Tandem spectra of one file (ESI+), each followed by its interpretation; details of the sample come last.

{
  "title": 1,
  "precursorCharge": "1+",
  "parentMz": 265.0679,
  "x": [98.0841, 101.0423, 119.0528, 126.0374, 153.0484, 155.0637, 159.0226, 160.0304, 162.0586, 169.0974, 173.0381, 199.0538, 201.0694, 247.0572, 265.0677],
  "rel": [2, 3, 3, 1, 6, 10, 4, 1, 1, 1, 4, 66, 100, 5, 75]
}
Likely formula C9H16N2O3S2 ([M+H]+, ion C9H17N2O3S2+). Confidence 0.99. Observed at 8.0 min. Energy setting: 30.
Peak formulas, by exact mass: 265.0677 C9H17N2O3S2+ (precursor); 247.0572 C9H15N2O2S2+ (H2O lost); 201.0694 C8H13N2O2S+ (CH4OS lost); 199.0538 C8H11N2O2S+ (CH6OS lost); 159.0226 C5H7N2O2S+ (C4H10OS lost); 155.0637 C7H11N2S+ (C2H6O3S lost); 153.0484 C7H9N2S+ (C2H8O3S lost)
Possible structures for C9H16N2O3S2 [M+H]+ (probability): C[S+]([O-])CCCCNC1=NC(C(=O)O)CS1 (in silico), p=0.16; none of these, p=0.84

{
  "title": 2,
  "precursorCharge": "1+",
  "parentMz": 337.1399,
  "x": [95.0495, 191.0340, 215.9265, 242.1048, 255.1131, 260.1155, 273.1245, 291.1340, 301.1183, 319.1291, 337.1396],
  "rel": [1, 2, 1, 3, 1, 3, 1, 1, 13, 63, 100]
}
Likely formula C16H20N2O6 ([M+H]+, ion C16H21N2O6+). Confidence 0.90. Observed at 8.0 min. Energy setting: 30.
Peak formulas, by exact mass: 337.1396 C16H21N2O6+ (precursor); 319.1291 C16H19N2O5+ (H2O lost); 301.1183 C16H17N2O4+ (2 H2O lost)

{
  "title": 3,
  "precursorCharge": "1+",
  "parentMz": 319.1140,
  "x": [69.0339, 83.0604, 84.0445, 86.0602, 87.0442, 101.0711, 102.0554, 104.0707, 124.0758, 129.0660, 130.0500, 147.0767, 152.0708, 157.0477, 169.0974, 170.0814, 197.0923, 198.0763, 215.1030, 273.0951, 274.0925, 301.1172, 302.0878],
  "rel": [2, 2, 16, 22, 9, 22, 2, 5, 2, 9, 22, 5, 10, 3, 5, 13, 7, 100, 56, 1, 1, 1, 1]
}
Likely formula C12H18N2O8 ([M+H]+, ion C12H19N2O8+). Class: Carboxylic acids and derivatives. Confidence 0.95. Observed at 8.1 min. Energy setting: 30.
Peak formulas, by exact mass: 215.1030 C9H15N2O4+ (C3H4O4 lost); 198.0763 C9H12NO4+ (C3H7NO4 lost); 197.0923 C9H13N2O3+ (C3H6O5 lost); 170.0814 C8H12NO3+ (C4H7NO5 lost); 169.0974 C8H13N2O2+ (C4H6O6 lost); 152.0708 C8H10NO2+ (C4H9NO6 lost); 147.0767 C5H11N2O3+ (C7H8O5 lost); 130.0500 C5H8NO3+ (C7H11NO5 lost); 129.0660 C5H9N2O2+ (C7H10O6 lost); 104.0707 C4H10NO2+; 101.0711 C4H9N2O+; 87.0442 C4H7O2+; 86.0602 C4H8NO+; 84.0445 C4H6NO+
Possible structures for C12H18N2O8 [M+H]+ (probability): NC(=O)CCC(NC(=O)CCCOC(=O)CC(=O)O)C(=O)O (in silico), p=0.11; none of these, p=0.89

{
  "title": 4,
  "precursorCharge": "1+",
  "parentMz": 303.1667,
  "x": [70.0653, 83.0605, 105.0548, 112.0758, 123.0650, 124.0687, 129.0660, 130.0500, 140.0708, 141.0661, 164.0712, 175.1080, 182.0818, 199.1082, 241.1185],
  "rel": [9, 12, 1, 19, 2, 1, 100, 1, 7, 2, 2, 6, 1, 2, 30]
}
Ion formula C12H23N4O5+; adduct and structure open. Class: Carboxylic acids and derivatives. Confidence 0.96. Observed at 8.1 min. Energy setting: 30.
Peak formulas, by exact mass: 241.1185 C11H17N2O4+ (CH6N2O lost); 175.1080 C7H15N2O3+ (C5H8N2O2 lost); 140.0708 C7H10NO2+ (C5H13N3O3 lost); 129.0660 C5H9N2O2+ (C7H14N2O3 lost); 112.0758 C6H10NO+ (C6H13N3O4 lost); 83.0605 C4H7N2+; 70.0653 C4H8N+

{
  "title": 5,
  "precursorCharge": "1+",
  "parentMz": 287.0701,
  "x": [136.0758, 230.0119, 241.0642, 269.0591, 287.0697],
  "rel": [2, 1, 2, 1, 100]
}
Ion formula C11H15N2O5S+; adduct and structure open. Confidence 0.95. Observed at 8.1 min. Energy setting: 30.
Peak formulas, by exact mass: 287.0697 C11H15N2O5S+ (precursor); 269.0591 C11H13N2O4S+ (H2O lost); 241.0642 C10H13N2O3S+ (CH2O2 lost); 230.0119 C8H8NO5S+ (C3H7N lost); 136.0758 C8H10NO+ (C3H5NO4S lost)

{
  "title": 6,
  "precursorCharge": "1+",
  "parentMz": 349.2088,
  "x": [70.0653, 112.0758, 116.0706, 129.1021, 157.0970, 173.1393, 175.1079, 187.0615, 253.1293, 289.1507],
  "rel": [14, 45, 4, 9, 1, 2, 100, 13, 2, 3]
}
Ion formula C14H29N4O6+; adduct and structure open. Confidence 0.99. Observed at 8.1 min. Energy setting: 30.
Peak formulas, by exact mass: 187.0615 C9H7N4O+ (C5H22O5 lost); 175.1079 C7H15N2O3+ (C7H14N2O3 lost); 129.1021 C6H13N2O+; 116.0706 C5H10NO2+; 112.0758 C6H10NO+; 70.0653 C4H8N+

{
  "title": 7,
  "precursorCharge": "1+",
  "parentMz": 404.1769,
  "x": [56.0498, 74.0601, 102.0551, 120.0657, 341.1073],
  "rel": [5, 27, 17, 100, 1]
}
Tentative composition C14H30NO12+. Class: Carboxylic acids and derivatives. Confidence 0.67. Observed at 8.1 min. Energy setting: 30.
Peak formulas, by exact mass: 120.0657 C4H10NO3+; 102.0551 C4H8NO2+; 74.0601 C3H8NO+; 56.0498 C3H6N+

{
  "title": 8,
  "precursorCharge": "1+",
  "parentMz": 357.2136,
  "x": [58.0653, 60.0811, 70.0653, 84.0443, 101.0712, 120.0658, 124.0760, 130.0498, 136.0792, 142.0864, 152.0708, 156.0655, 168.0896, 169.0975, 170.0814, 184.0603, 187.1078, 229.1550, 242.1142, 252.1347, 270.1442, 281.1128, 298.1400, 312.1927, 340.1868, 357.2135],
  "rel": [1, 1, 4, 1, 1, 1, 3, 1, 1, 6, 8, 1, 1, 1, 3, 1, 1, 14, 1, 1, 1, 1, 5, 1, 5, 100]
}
Tentative composition C16H29N4O5+. Class: Carboxylic acids and derivatives. Confidence 0.87. Observed at 8.1 min. Energy setting: 30.
Peak formulas, by exact mass: 357.2135 C16H29N4O5+ (precursor); 340.1868 C16H26N3O5+ (NH3 lost); 312.1927 C15H26N3O4+ (CH3NO lost); 298.1400 C13H20N3O5+ (C3H9N lost); 252.1347 C12H18N3O3+ (C4H11NO2 lost); 242.1142 C10H16N3O4+ (C6H13NO lost); 229.1550 C11H21N2O3+ (C5H8N2O2 lost); 187.1078 C8H15N2O3+ (C8H14N2O2 lost); 184.0603 C8H10NO4+ (C8H19N3O lost); 170.0814 C8H12NO3+ (C8H17N3O2 lost); 169.0975 C8H13N2O2+ (C8H16N2O3 lost); 156.0655 C7H10NO3+; 152.0708 C8H10NO2+; 142.0864 C7H12NO2+; 130.0498 C5H8NO3+; 124.0760 C7H10NO+; 120.0658 C4H10NO3+; 101.0712 C4H9N2O+; 84.0443 C4H6NO+; 70.0653 C4H8N+; 60.0811 C3H10N+; 58.0653 C3H8N+

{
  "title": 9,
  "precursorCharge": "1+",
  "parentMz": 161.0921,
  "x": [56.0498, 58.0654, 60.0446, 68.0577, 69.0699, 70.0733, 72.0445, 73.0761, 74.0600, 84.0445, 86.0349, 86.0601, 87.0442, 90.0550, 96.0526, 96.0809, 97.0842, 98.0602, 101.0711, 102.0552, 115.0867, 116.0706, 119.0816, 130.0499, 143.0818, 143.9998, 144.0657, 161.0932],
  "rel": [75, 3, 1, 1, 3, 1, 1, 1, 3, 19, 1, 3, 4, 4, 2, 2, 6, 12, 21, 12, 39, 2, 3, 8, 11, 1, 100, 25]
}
Not annotated. Observed at 8.1 min. Energy setting: 30.

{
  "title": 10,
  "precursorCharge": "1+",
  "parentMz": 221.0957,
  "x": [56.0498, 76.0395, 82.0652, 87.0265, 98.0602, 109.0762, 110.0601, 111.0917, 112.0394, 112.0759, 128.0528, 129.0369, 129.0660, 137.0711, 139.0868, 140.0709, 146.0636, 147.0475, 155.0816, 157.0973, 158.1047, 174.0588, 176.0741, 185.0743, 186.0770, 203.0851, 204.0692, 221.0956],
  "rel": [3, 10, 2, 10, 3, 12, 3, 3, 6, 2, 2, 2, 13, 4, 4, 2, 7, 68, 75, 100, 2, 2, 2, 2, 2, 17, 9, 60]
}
Likely formula C8H16N2O3S ([M+H]+, ion C8H17N2O3S+). Confidence 0.87. Observed at 8.1 min. Energy setting: 30.
Peak formulas, by exact mass: 221.0956 C8H17N2O3S+ (precursor); 204.0692 C8H14NO3S+ (NH3 lost); 203.0851 C8H15N2O2S+ (H2O lost); 157.0973 C7H13N2O2+ (CH4OS lost); 155.0816 C7H11N2O2+ (CH6OS lost); 147.0475 C6H11O2S+ (C2H6N2O lost); 146.0636 C6H12NOS+ (C2H5NO2 lost); 137.0711 C7H9N2O+ (CH8O2S lost); 129.0660 C5H9N2O2+ (C3H8OS lost); 112.0394 C5H6NO2+ (C3H11NOS lost); 109.0762 C6H9N2+ (C2H8O3S lost); 87.0265 C4H7S+ (C4H10N2O3 lost); 76.0395 C2H6NO2+ (C6H11NOS lost)

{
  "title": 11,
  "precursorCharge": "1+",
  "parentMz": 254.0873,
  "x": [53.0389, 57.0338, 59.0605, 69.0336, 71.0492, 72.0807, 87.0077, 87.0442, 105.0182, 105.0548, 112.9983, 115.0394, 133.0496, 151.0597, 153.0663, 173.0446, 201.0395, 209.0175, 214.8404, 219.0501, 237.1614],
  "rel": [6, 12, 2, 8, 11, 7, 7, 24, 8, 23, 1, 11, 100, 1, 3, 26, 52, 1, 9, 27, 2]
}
Likely formula C8H12O8 ([M+NH4]+, ion C8H16NO8+). Class: Carboxylic acids and derivatives. Confidence 1.00. Observed at 8.2 min. Energy setting: 30.
Peak formulas, by exact mass: 219.0501 C8H11O7+ (H2O + NH3 lost); 201.0395 C8H9O6+ (2 H2O + NH3 lost); 173.0446 C7H9O5+ (CH7NO3 lost); 133.0496 C5H9O4+ (C3H7NO4 lost); 115.0394 C5H7O3+ (C3H9NO5 lost); 105.0548 C4H9O3+ (C4H7NO5 lost); 105.0182 C3H5O4+ (C5H11NO4 lost); 87.0442 C4H7O2+ (C4H9NO6 lost); 87.0077 C3H3O3+ (C5H13NO5 lost); 71.0492 C4H7O+ (C4H9NO7 lost); 69.0336 C4H5O+ (C4H11NO7 lost); 57.0338 C3H5O+ (C5H11NO7 lost); 53.0389 C4H5+

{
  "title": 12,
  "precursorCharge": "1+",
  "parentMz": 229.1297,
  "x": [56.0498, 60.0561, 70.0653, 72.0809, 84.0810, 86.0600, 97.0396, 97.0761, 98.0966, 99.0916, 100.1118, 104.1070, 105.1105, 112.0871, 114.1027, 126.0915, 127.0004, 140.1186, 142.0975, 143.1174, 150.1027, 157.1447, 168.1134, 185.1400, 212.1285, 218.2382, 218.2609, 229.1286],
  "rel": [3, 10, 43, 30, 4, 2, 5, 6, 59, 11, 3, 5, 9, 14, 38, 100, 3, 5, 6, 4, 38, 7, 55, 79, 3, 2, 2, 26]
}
Likely formula C9H16N4O3 ([M+H]+, ion C9H17N4O3+). Class: Carboxylic acids and derivatives. Confidence 0.97. Observed at 8.2 min. Energy setting: 30.
Peak formulas, by exact mass: 229.1286 C9H17N4O3+ (precursor); 185.1400 C8H17N4O+ (CO2 lost); 168.1134 C8H14N3O+ (CH3NO2 lost); 157.1447 C7H17N4+ (C2O3 lost); 150.1027 C8H12N3+ (CH5NO3 lost); 143.1174 C7H15N2O+ (C2H2N2O2 lost); 142.0975 C6H12N3O+ (C3H5NO2 lost); 140.1186 C7H14N3+ (C2H3NO3 lost); 126.0915 C7H12NO+ (C2H5N3O2 lost); 114.1027 C5H12N3+ (C4H5NO3 lost); 112.0871 C5H10N3+ (C4H7NO3 lost); 104.1070 C5H14NO+ (C4H3N3O2 lost); 99.0916 C5H11N2+ (C4H6N2O3 lost); 98.0966 C6H12N+ (C3H5N3O3 lost); 97.0761 C5H9N2+ (C4H8N2O3 lost); 97.0396 C4H5N2O+ (C5H12N2O2 lost); 84.0810 C5H10N+ (C4H7N3O3 lost); 72.0809 C4H10N+ (C5H7N3O3 lost); 70.0653 C4H8N+ (C5H9N3O3 lost)

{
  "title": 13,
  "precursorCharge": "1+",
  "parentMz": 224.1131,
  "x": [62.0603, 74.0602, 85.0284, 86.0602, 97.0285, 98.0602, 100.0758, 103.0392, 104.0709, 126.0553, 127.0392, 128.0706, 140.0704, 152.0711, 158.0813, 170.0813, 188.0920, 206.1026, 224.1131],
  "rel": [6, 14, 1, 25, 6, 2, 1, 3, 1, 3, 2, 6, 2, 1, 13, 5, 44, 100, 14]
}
Likely formula C8H17NO6 ([M+H]+, ion C8H18NO6+). Class: Organooxygen compounds. Confidence 1.00. Observed at 8.3 min. Energy setting: 30.
Peak formulas, by exact mass: 224.1131 C8H18NO6+ (precursor); 206.1026 C8H16NO5+ (H2O lost); 188.0920 C8H14NO4+ (2 H2O lost); 170.0813 C8H12NO3+ (3 H2O lost); 158.0813 C7H12NO3+ (CH6O3 lost); 128.0706 C6H10NO2+ (C2H8O4 lost); 97.0285 C5H5O2+ (C3H13NO4 lost); 86.0602 C4H8NO+ (C4H10O5 lost); 74.0602 C3H8NO+ (C5H10O5 lost); 62.0603 C2H8NO+ (C6H10O5 lost)
Possible structures for C8H17NO6 [M+H]+ (probability): O=CC(NCCO)C(O)C(O)C(O)CO (in silico), p=0.12; 3-(2-hydroxyethylamino)-6-(hydroxymethyl)oxane-2,4,5-triol, OCCNC1C(O)OC(CO)C(O)C1O, p=0.07; OCCNCC1OC(O)(CO)C(O)C1O, p=0.04; none of these, p=0.77

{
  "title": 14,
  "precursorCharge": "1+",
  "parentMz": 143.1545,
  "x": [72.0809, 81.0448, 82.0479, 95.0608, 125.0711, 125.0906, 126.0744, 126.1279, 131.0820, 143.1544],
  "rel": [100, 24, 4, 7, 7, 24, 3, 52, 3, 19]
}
Ion formula C8H19N2+; adduct and structure open. Confidence 1.00. Observed at 8.4 min. Energy setting: 30.
Peak formulas, by exact mass: 143.1544 C8H19N2+ (precursor); 126.1279 C8H16N+ (NH3 lost); 72.0809 C4H10N+ (C4H9N lost)

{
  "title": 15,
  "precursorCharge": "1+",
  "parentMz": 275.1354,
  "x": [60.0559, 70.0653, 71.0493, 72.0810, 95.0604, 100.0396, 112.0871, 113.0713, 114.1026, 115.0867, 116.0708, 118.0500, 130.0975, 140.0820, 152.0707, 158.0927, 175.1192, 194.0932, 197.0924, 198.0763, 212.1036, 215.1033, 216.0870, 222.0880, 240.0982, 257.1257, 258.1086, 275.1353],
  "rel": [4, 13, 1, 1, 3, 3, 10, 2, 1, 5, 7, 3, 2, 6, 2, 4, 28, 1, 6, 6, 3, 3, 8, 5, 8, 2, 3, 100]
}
Level 2: 5-carbamimidamido-2-(3-carboxypropanoylamino)pentanoic acid | C10H18N4O5 | [M+H]+ | N(C(=O)CCC(=O)O)C(CCCNC(=N)N)C(=O)O. (Organic acids and derivatives / Carboxylic acids and derivatives). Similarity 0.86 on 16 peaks. Observed at 8.4 min. Energy setting: 30.
Peak formulas, by exact mass: 275.1353 C10H19N4O5+ (precursor); 258.1086 C10H16N3O5+ (NH3 lost); 257.1257 C10H17N4O4+ (H2O lost); 240.0982 C10H14N3O4+ (H2O + NH3 lost); 222.0880 C10H12N3O3+ (2 H2O + NH3 lost); 216.0870 C9H14NO5+ from *CCCC(NC(=O)CCC(=O)O)C(=O)O; 215.1033 C9H15N2O4+ (CH4N2O lost); 212.1036 C9H14N3O3+ (CH5NO2 lost); 198.0763 C9H12NO4+ (CH7N3O lost); 197.0924 C9H13N2O3+ (CH6N2O2 lost); 175.1192 C6H15N4O2+ from *NC(CCCNC(=N)N)C(=O)O; 158.0927 C6H12N3O2+ from *C(CCCNC(=N)N)C(=O)O; 140.0820 C6H10N3O+ (C4H9NO4 lost); 116.0708 C5H10NO2+ (C5H9N3O3 lost); 112.0871 C5H10N3+ (C5H9NO5 lost); 95.0604 C5H7N2+ (C5H12N2O5 lost); 70.0653 C4H8N+

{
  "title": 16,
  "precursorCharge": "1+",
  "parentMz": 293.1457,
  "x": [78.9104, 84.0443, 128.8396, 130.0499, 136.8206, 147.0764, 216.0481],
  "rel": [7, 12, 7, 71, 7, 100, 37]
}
Ion formula C10H21N4O6+; adduct and structure open. Class: Carboxylic acids and derivatives. Confidence 1.00. Observed at 8.5 min. Energy setting: 30.
Peak formulas, by exact mass: 147.0764 C5H11N2O3+ (C5H10N2O3 lost); 130.0499 C5H8NO3+ (C5H13N3O3 lost); 84.0443 C4H6NO+

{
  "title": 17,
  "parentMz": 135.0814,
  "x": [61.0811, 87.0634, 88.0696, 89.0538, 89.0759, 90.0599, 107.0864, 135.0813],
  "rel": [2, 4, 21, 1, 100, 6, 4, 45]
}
Not annotated. Observed at 8.5 min. Energy setting: 30.

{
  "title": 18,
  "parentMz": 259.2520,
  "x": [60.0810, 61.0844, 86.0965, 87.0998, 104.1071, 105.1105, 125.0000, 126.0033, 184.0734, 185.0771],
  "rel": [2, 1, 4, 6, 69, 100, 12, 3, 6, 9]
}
Not annotated. Observed at 8.5 min. Energy setting: 30.

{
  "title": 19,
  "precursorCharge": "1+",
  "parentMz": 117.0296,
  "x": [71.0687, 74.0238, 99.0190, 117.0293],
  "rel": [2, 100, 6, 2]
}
Ion formula C3H5N2O3+; adduct and structure open. May be an in-source fragment. Confidence 1.00. Observed at 8.5 min. Energy setting: 30.
Peak formulas, by exact mass: 117.0293 C3H5N2O3+ (precursor); 99.0190 C3H3N2O2+ (H2O lost); 74.0238 C2H4NO2+ (HNCO lost)

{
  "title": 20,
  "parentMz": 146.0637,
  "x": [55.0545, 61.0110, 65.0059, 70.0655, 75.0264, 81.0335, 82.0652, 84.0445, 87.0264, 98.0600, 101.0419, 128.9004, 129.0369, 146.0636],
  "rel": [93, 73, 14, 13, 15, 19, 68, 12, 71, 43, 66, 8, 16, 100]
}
Not annotated. Observed at 8.6 min. Energy setting: 30.

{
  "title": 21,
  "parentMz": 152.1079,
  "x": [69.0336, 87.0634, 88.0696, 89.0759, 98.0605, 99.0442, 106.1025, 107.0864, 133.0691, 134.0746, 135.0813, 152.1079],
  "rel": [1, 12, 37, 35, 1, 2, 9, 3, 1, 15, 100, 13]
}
Not annotated. Observed at 8.6 min. Energy setting: 30.

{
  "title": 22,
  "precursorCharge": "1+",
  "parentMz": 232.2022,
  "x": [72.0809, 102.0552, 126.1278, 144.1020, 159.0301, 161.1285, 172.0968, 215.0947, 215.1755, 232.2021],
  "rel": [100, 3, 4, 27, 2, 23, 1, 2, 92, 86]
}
Likely formula C11H25N3O2 ([M+H]+, ion C11H26N3O2+). Confidence 0.99. Observed at 8.7 min. Energy setting: 30.
Peak formulas, by exact mass: 232.2021 C11H26N3O2+ (precursor); 215.1755 C11H23N2O2+ (NH3 lost); 161.1285 C7H17N2O2+ (C4H9N lost); 144.1020 C7H14NO2+ (C4H12N2 lost); 126.1278 C8H16N+ (C3H10N2O2 lost); 72.0809 C4H10N+ (C7H16N2O2 lost)
Possible structures for C11H25N3O2 [M+H]+ (probability): CC(O)C(=O)NCCCCNCCCCN (in silico), p=0.17; none of these, p=0.83

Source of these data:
Organism or sample type: Arabidopsis thaliana
Instrument: Thermo Q Exactive HF hybrid Orbitrap
Material: plant tissue
Method: HILIC amide, positive mode
Title: Arabidopsis Nit1 knockout metabolomics
